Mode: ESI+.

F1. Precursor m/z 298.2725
95.0851 <69> = C7H11+;
97.1007 <92> = C7H13+;
99.0800 <39> = C6H11O+;
109.1008 <62> = C8H13+;
111.1165 <59> = C8H15+;
121.1009 <25> = C9H13+;
123.1166 <46> = C9H15+;
135.1165 <29> = C10H15+;
137.1321 <29> = C10H17+;
147.1165 <30> = C11H15+;
149.0230 <39>;
149.1322 <36> = C11H17+;
150.0264 <36>;
163.1481 <29> = C12H19+;
175.1481 <30>;
235.2427 <38>;
245.2261 <56> = C18H29+ loss of 2 H2O + NH3;
253.2527 <65> = C17H33O+ loss of CH3NO;
263.2374 <68> = C18H31O+ loss of H2O + NH3;
270.2782 <32> = C17H36NO+ loss of CO;
281.2476 <100> = C18H33O2+ loss of NH3;
298.2734 <51> = C18H36NO2+ (precursor)
Annotation: Ion formula C18H36NO2+; adduct and structure open. tR 14.1 min.

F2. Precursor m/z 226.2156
95.0852 <6> = C7H11+;
97.0644 <3> = C6H9O+;
97.1008 <6> = C7H13+;
100.0753 <5> = C5H10NO+;
109.1009 <7> = C8H13+;
111.0802 <4> = C7H11O+;
111.1166 <7> = C8H15+;
114.0911 <8> = C6H12NO+;
121.1010 <6> = C9H13+;
123.1166 <3> = C9H15+;
125.0959 <4> = C8H13O+;
128.1068 <7> = C7H14NO+ loss of C7H14;
135.1167 <11>;
139.1117 <4> = C9H15O+ loss of C5H13N;
142.1226 <5> = C8H16NO+ loss of C6H12;
149.1324 <5> = C11H17+ loss of C3H11NO;
153.1274 <3> = C10H17O+ loss of C4H11N;
156.1382 <4> = C9H18NO+ loss of C5H10;
170.1538 <3> = C10H20NO+ loss of C4H8;
191.1793 <41> = C14H23+ loss of H2O + NH3;
209.1899 <32> = C14H25O+ loss of NH3;
226.2162 <100> = C14H28NO+ (precursor)
Annotation: Ion formula C14H28NO+; adduct and structure open. Class: Fatty Acyls. tR 14.5 min.

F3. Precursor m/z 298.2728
95.0852 <11> = C7H11+;
97.1009 <24> = C7H13+;
109.1009 <11> = C8H13+;
111.1166 <20> = C8H15+;
123.1167 <16> = C9H15+;
125.1324 <10> = C9H17+;
133.1011 <8> = C10H13+;
141.1274 <32> = C9H17O+;
147.1169 <8> = C11H15+;
151.1117 <8> = C10H15O+;
161.1325 <9> = C12H17+;
163.1482 <9> = C12H19+;
165.1273 <11>;
175.1481 <8>;
179.1429 <11>;
193.1586 <9>;
235.2419 <9> = C17H31+ loss of CH5NO2;
245.2261 <44> = C18H29+ loss of 2 H2O + NH3;
253.2524 <48> = C17H33O+ loss of CH3NO;
263.2367 <53> = C18H31O+ loss of H2O + NH3;
281.2473 <100> = C18H33O2+ loss of NH3;
298.2737 <69> = C18H36NO2+ (precursor)
Annotation: Ion formula C18H36NO2+; adduct and structure open. tR 15.1 min.

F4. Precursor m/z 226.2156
95.0852 <6> = C7H11+;
97.0645 <3> = C6H9O+;
97.1009 <7> = C7H13+;
100.0754 <5> = C5H10NO+;
109.1010 <7> = C8H13+;
111.0803 <4> = C7H11O+;
111.1166 <7> = C8H15+;
114.0912 <9> = C6H12NO+;
121.1011 <7> = C9H13+;
123.1167 <3> = C9H15+;
125.0960 <4> = C8H13O+;
128.1069 <6> = C7H14NO+ loss of C7H14;
135.1167 <10>;
139.1117 <4> = C9H15O+ loss of C5H13N;
142.1227 <5> = C8H16NO+ loss of C6H12;
149.1325 <5> = C11H17+ loss of C3H11NO;
153.1274 <3> = C10H17O+ loss of C4H11N;
156.1383 <4> = C9H18NO+ loss of C5H10;
170.1538 <3> = C10H20NO+ loss of C4H8;
191.1794 <40> = C14H23+ loss of H2O + NH3;
209.1900 <32> = C14H25O+ loss of NH3;
226.2163 <100> = C14H28NO+ (precursor)
Annotation: Ion formula C14H28NO+; adduct and structure open. Class: Fatty Acyls. tR 15.5 min.

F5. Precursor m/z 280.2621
95.0852 <6> = C7H11+;
109.1010 <7> = C8H13+;
114.0913 <4> = C6H12NO+;
121.1011 <4> = C9H13+;
123.1167 <6> = C9H15+;
128.1068 <5> = C7H14NO+;
133.1010 <4> = C10H13+;
135.1167 <4> = C10H15+;
137.1324 <4> = C10H17+;
142.1225 <3> = C8H16NO+;
147.1168 <4> = C11H15+;
149.1324 <5> = C11H17+;
151.1480 <4> = C11H19+;
156.1383 <3> = C9H18NO+;
161.1325 <4>;
163.1481 <4> = C12H19+;
165.1637 <6> = C12H21+;
175.1480 <4>;
179.1793 <6> = C13H23+;
245.2261 <42> = C18H29+ loss of H2O + NH3;
263.2366 <64> = C18H31O+ loss of NH3;
280.2633 <100> = C18H34NO+ (precursor)
Annotation: Ion formula C18H34NO+; adduct and structure open. Class: Fatty Acyls. tR 16.0 min.

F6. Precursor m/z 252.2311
95.0851 <10> = C7H11+;
97.1007 <4> = C7H13+;
109.1008 <9> = C8H13+;
114.0910 <6> = C6H12NO+;
121.1009 <7> = C9H13+;
123.1165 <10> = C9H15+;
128.1067 <6> = C7H14NO+;
133.1009 <5> = C10H13+;
135.1166 <7> = C10H15+;
137.1322 <9> = C10H17+;
139.1115 <4> = C9H15O+;
142.1225 <6> = C8H16NO+;
147.1167 <7>;
151.1480 <8> = C11H19+;
156.1380 <5> = C9H18NO+ loss of C7H12;
161.1323 <8>;
170.1535 <3> = C10H20NO+ loss of C6H10;
175.1478 <3> = C13H19+ loss of C3H11NO;
193.1948 <6> = C14H25+ loss of C2H5NO;
217.1948 <58> = C16H25+ loss of H2O + NH3;
235.2053 <72> = C16H27O+ loss of NH3;
252.2316 <100> = C16H30NO+ (precursor)
Annotation: Ion formula C16H30NO+; adduct and structure open. Class: Fatty Acyls. tR 16.9 min.

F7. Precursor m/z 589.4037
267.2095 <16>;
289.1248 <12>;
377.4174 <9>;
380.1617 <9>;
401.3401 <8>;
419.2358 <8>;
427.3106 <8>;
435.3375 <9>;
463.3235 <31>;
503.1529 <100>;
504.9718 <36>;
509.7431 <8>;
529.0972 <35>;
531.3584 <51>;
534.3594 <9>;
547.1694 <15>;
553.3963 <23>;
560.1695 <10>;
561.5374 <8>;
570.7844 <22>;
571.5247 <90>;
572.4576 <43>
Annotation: Unassigned. tR 17.0 min.

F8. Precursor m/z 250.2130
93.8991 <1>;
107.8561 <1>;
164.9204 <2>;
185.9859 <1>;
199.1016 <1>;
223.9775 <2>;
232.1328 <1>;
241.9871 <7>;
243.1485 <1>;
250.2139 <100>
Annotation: No confident match or formula. tR 17.9 min.

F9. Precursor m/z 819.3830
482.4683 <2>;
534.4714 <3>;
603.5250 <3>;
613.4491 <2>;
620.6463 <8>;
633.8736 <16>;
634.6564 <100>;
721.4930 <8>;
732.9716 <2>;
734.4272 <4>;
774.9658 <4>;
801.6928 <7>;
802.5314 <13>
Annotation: No annotation. tR 18.2 min.

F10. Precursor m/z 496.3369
104.1067 <47> = C5H14NO+;
184.0730 <100> = C5H15NO4P+;
258.1098 <3>;
313.2732 <4> = C19H37O3+;
478.3284 <12> = C24H49NO6P+ loss of H2O;
496.3388 <27> = C24H51NO7P+ (precursor)
Annotation: lysophosphatidylcholine; LPC 16:0; C24H50NO7P; [M+H]+. The spectrum gives chain length, not branching or attachment site. tR 18.8 min.

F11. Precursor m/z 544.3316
104.1066 <2>;
146.9815 <70> = C2H5NaO4P+;
317.1303 <2>;
339.2885 <34> = C21H39O3+;
361.2707 <4> = C21H38NaO3+;
485.2620 <100> = C23H43NaO7P+ loss of C3H9N;
544.3358 <29> = C26H52NNaO7P+ (precursor)
Annotation: Ion C26H52NNaO7P+, likely [M+Na]+ of C26H52NO7P; structure open. Class: Glycerophospholipids. tR 18.8 min.

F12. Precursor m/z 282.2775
95.0851 <6> = C7H11+;
97.0643 <2> = C6H9O+;
97.1007 <7> = C7H13+;
100.0752 <3> = C5H10NO+;
107.0851 <2> = C8H11+;
109.1009 <4> = C8H13+;
111.0801 <3> = C7H11O+;
111.1165 <5> = C8H15+;
114.0911 <5> = C6H12NO+;
121.1009 <4> = C9H13+;
123.1166 <2> = C9H15+;
128.1068 <4> = C7H14NO+;
135.1165 <6> = C10H15+;
139.1117 <2> = C9H15O+;
142.1224 <2> = C8H16NO+;
149.1323 <5> = C11H17+;
163.1479 <3>;
247.2416 <11> = C18H31+ loss of H2O + NH3;
252.2681 <11> = C17H34N+ loss of CH2O;
264.2682 <10> = C18H34N+ loss of H2O;
265.2522 <8> = C18H33O+ loss of NH3;
282.2784 <100> = C18H36NO+ (precursor)
Annotation: Ion formula C18H36NO+; adduct and structure open. tR 18.9 min.

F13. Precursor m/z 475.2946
251.0463 <5> = C12H12O4P+;
307.1087 <41> = C16H20O4P+;
363.1711 <100> = C20H28O4P+;
419.2340 <7> = C24H36O4P+ loss of C4H8
Annotation: Ion C28H44O4P+, likely [M+H]+ of C28H43O4P; structure open. Class: Organic phosphoric acids and derivatives. tR 19.5 min.
Structure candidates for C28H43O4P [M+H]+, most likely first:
  36% bis(2,4-ditert-butylphenyl) hydrogen phosphate, CC(C)(C)c1ccc(OP(=O)(O)Oc2ccc(C(C)(C)C)cc2C(C)(C)C)c(C(C)(C)C)c1
  64% other

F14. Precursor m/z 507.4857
95.0851 <6> = C7H11+;
97.0642 <5> = C6H9O+;
97.1007 <16> = C7H13+;
100.0753 <8> = C5H10NO+;
107.0849 <5> = C8H11+;
109.1009 <8> = C8H13+;
111.0801 <7> = C7H11O+;
111.1164 <7> = C8H15+;
114.0911 <12> = C6H12NO+;
121.1008 <12> = C9H13+;
123.1162 <7> = C9H15+;
125.0955 <6> = C8H13O+;
128.1067 <10> = C7H14NO+;
135.1166 <15> = C10H15+;
137.1319 <7> = C10H17+;
142.1223 <8> = C8H16NO+;
149.1322 <13> = C11H17+;
163.1477 <10> = C12H19+;
170.1533 <5> = C10H20NO+;
219.2100 <48> = C16H27+;
237.2208 <33> = C16H29O+;
254.2474 <100> = C16H32NO+
Annotation: Ion formula C32H63N2O2+; adduct and structure open. tR 19.6 min.

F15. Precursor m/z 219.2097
93.0695 <3> = C7H9+;
95.0852 <4> = C7H11+;
97.1008 <1> = C7H13+;
107.0852 <4> = C8H11+;
109.1009 <3> = C8H13+;
121.1010 <10> = C9H13+ loss of C7H14;
123.1166 <3> = C9H15+ loss of C7H12;
135.1167 <17> = C10H15+ loss of C6H12;
137.1324 <3> = C10H17+ loss of C6H10;
149.1324 <14> = C11H17+ loss of C5H10;
151.1481 <1> = C11H19+ loss of C5H8;
163.1480 <9> = C12H19+ loss of C4H8;
177.1636 <4> = C13H21+ loss of C3H6;
191.1794 <1> = C14H23+ loss of C2H4;
219.2103 <100> = C16H27+ (precursor)
Annotation: Ion formula C16H27+; adduct and structure open. tR 19.7 min.

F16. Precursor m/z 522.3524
104.1067 <43> = C5H14NO+;
184.0729 <100> = C5H15NO4P+;
258.1096 <3>;
339.2890 <3>;
504.3444 <12> = C26H51NO6P+ loss of H2O;
522.3541 <24> = C26H53NO7P+ (precursor)
Annotation: Level 3: LPC 18:1 | C26H52NO7P | [M+H]+. Double-bond position and branching are not determined. tR 19.7 min.

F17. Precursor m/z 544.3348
104.1067 <38> = C5H14NO+;
146.9817 <13> = C2H5NaO4P+;
316.1608 <6>;
339.2889 <8> = C21H39O3+;
485.2627 <100> = C23H43NaO7P+ loss of C3H9N;
544.3357 <3> = C26H52NNaO7P+ (precursor)
Annotation: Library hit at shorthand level: LPC 18:1 | C26H52NO7P | [M+Na]+. Double-bond position and branching are not determined. Compound class: lysophosphatidylcholine. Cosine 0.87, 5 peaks. tR 19.9 min.

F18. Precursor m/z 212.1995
95.0852 <4> = C7H11+;
97.1008 <7> = C7H13+;
100.0752 <4> = C5H10NO+;
107.0852 <2> = C8H11+;
109.1007 <2> = C8H13+;
111.0801 <3>;
111.1166 <4> = C8H15+;
114.0911 <6> = C6H12NO+ loss of C7H14;
119.0603 <2>;
121.1008 <4>;
123.1167 <2> = C9H15+ loss of C4H11NO;
125.0958 <3> = C8H13O+ loss of C5H13N;
128.1068 <5> = C7H14NO+ loss of C6H12;
135.1165 <4> = C10H15+ loss of C3H11NO;
137.1323 <2> = C10H17+ loss of C3H9NO;
139.1114 <3> = C9H15O+ loss of C4H11N;
142.1224 <4> = C8H16NO+ loss of C5H10;
153.1382 <2>;
156.1382 <2> = C9H18NO+ loss of C4H8;
177.1634 <28> = C13H21+ loss of H2O + NH3;
195.1741 <22> = C13H23O+ loss of NH3;
212.2005 <100> = C13H26NO+ (precursor)
Annotation: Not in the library, but it fragments like delta-Tridecalactone (CCCCCCCCC1CCCC(=O)O1) offset by -0.9840 = +HN -O. That gives C13H25NO ([M+H]+). Probably O replaced by NH (such as acid to amide); the site is not known. The scaffold is a hypothesis. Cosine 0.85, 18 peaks. tR 20.0 min.

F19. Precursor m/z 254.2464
95.0851 <5> = C7H11+;
97.1008 <10> = C7H13+;
100.0753 <5> = C5H10NO+;
109.1009 <5> = C8H13+;
111.0802 <4> = C7H11O+;
111.1165 <5> = C8H15+;
114.0911 <9> = C6H12NO+;
121.1010 <7> = C9H13+;
123.1166 <5> = C9H15+;
125.0959 <5> = C8H13O+;
128.1068 <7> = C7H14NO+;
135.1166 <10> = C10H15+;
137.1324 <4> = C10H17+;
139.1116 <4> = C9H15O+;
142.1225 <6> = C8H16NO+;
149.1324 <9>;
156.1381 <4> = C9H18NO+ loss of C7H14;
163.1480 <7>;
170.1537 <4> = C10H20NO+ loss of C6H12;
219.2104 <38> = C16H27+ loss of H2O + NH3;
237.2209 <30> = C16H29O+ loss of NH3;
254.2474 <100> = C16H32NO+ (precursor)
Annotation: Ion C16H32NO+, likely [M+H]+ of C16H31NO; structure open. Class: Fatty Acyls. tR 20.0 min.

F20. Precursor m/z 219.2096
93.0695 <2> = C7H9+;
95.0851 <3> = C7H11+;
97.1007 <1>;
107.0852 <4> = C8H11+;
109.1009 <3> = C8H13+;
121.1010 <10> = C9H13+ loss of C7H14;
123.1166 <3> = C9H15+ loss of C7H12;
135.1166 <17> = C10H15+ loss of C6H12;
137.1324 <3> = C10H17+ loss of C6H10;
149.1323 <13> = C11H17+ loss of C5H10;
151.1480 <1> = C11H19+ loss of C5H8;
163.1480 <9> = C12H19+ loss of C4H8;
177.1635 <3> = C13H21+ loss of C3H6;
191.1791 <1> = C14H23+ loss of C2H4;
219.2103 <100> = C16H27+ (precursor)
Annotation: Ion formula C16H27+; adduct and structure open. tR 20.9 min.

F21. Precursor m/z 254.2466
95.0851 <6> = C7H11+;
97.1008 <9> = C7H13+;
100.0753 <5> = C5H10NO+;
109.1009 <6> = C8H13+;
111.0802 <5> = C7H11O+;
111.1165 <5> = C8H15+;
114.0911 <9> = C6H12NO+;
121.1010 <6> = C9H13+;
123.1166 <6> = C9H15+;
125.0959 <4> = C8H13O+;
128.1068 <8> = C7H14NO+;
135.1167 <11> = C10H15+;
137.1324 <5> = C10H17+;
139.1117 <4> = C9H15O+;
142.1226 <5> = C8H16NO+;
149.1324 <9>;
156.1382 <4> = C9H18NO+ loss of C7H14;
163.1480 <7>;
170.1537 <4> = C10H20NO+ loss of C6H12;
219.2105 <37> = C16H27+ loss of H2O + NH3;
237.2210 <30> = C16H29O+ loss of NH3;
254.2475 <100> = C16H32NO+ (precursor)
Annotation: Ion C16H32NO+, likely [M+H]+ of C16H31NO; structure open. Class: Fatty Acyls. tR 21.1 min.

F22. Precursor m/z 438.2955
155.0103 <4> = C3H8O5P+;
266.2837 <100> = C18H36N+;
284.2942 <41> = C18H38NO+;
364.2607 <13> = C18H39NO4P+ loss of C3H6O2;
420.2869 <20> = C21H43NO5P+ loss of H2O;
438.2973 <21> = C21H45NO6P+ (precursor)
Annotation: Lipid LPE O-16:1 (C21H44NO6P, [M+H]+), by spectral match. (ether lysophosphatidylethanolamine). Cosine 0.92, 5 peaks. tR 21.5 min.

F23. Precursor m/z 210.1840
95.0851 <8> = C7H11+;
100.0753 <2>;
109.1008 <7> = C8H13+;
111.0801 <2>;
114.0911 <4> = C6H12NO+ loss of C7H12;
119.0850 <2>;
121.1009 <1>;
128.1068 <3> = C7H14NO+ loss of C6H10;
133.1011 <3> = C10H13+ loss of C3H11NO;
135.1166 <2> = C10H15+ loss of C3H9NO;
147.1169 <2> = C11H15+ loss of C2H9NO;
149.1326 <2> = C11H17+ loss of C2H7NO;
150.0909 <1>;
151.1479 <5> = C11H19+ loss of C2H5NO;
154.1222 <1>;
175.1478 <34> = C13H19+ loss of H2O + NH3;
193.1584 <47> = C13H21O+ loss of NH3;
210.1848 <100> = C13H24NO+ (precursor)
Annotation: Ion formula C13H24NO+; adduct and structure open. tR 21.8 min.

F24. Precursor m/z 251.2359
93.0695 <3> = C7H9+;
95.0852 <12> = C7H11+;
97.0644 <5> = C6H9O+;
97.1008 <14> = C7H13+;
107.0852 <4> = C8H11+;
109.1009 <9> = C8H13+;
111.0803 <6> = C7H11O+;
111.1165 <6> = C8H15+;
121.1011 <9> = C9H13+;
123.1166 <6> = C9H15+;
125.0959 <4> = C8H13O+;
135.1167 <13> = C10H15+;
137.1324 <5> = C10H17+;
139.1116 <3> = C9H15O+;
149.1324 <10> = C11H17+;
151.1481 <4> = C11H19+;
153.1273 <2> = C10H17O+ loss of C7H14;
163.1481 <6> = C12H19+ loss of C5H12O;
177.1636 <4> = C13H21+ loss of C4H10O;
191.1794 <2> = C14H23+ loss of C3H8O;
233.2263 <24> = C17H29+ loss of H2O;
251.2366 <100> = C17H31O+ (precursor)
Annotation: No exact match. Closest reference: Lactobacillic acid, CCCCCCC1CC1CCCCCCCCCC(=O)O ([M+H-H2O]+ 279.2682), shifted by -28.0313 (-C2H4). That gives C17H31O+. tR 22.2 min.

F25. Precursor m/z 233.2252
93.0695 <2> = C7H9+;
95.0852 <4> = C7H11+;
97.1008 <1> = C7H13+;
107.0852 <4> = C8H11+;
109.1009 <3> = C8H13+;
121.1010 <10> = C9H13+;
123.1166 <2> = C9H15+;
135.1167 <17> = C10H15+ loss of C7H14;
137.1324 <2> = C10H17+ loss of C7H12;
149.1324 <14> = C11H17+ loss of C6H12;
151.1480 <3> = C11H19+ loss of C6H10;
163.1480 <9> = C12H19+ loss of C5H10;
165.1635 <1> = C12H21+ loss of C5H8;
177.1635 <6> = C13H21+ loss of C4H8;
191.1793 <3> = C14H23+ loss of C3H6;
205.1948 <1>;
233.2261 <100> = C17H29+ (precursor)
Annotation: Ion formula C17H29+; adduct and structure open. tR 22.3 min.

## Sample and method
Organism: Homo sapiens
Mass spectrometer: LTQ Orbitrap Velos
Treatment: MERS-CoV expressing RFP infection
Time: 7 hours
Method: lipidomics, positive mode
Material: Calu-3 2B4 cells
Study: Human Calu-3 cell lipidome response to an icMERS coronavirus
